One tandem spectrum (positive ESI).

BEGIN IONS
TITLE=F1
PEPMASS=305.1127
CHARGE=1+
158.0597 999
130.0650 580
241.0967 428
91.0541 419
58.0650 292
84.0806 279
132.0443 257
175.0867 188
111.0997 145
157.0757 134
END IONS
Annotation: Ion C15H17N2O5+, likely [M+H]+ of C15H16N2O5; structure open. Confidence 0.74. Eluted at 7.3 min. CE 50.
Peaks:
241.0967: C14H13N2O2+
175.0867: C10H11N2O+
158.0597: C10H8NO+
157.0757: C10H9N2+
132.0443: C8H6NO+
130.0650: C9H8N+
91.0541: C7H7+
84.0806: C5H10N+
58.0650: C3H8N+

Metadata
Source: Escherichia coli
Mass spectrometer: Thermo Orbitrap Exploris 240
Sample: dose: 4x MIC; material: culture supernatant; time: 2 h; strain: clinical isolate
Title: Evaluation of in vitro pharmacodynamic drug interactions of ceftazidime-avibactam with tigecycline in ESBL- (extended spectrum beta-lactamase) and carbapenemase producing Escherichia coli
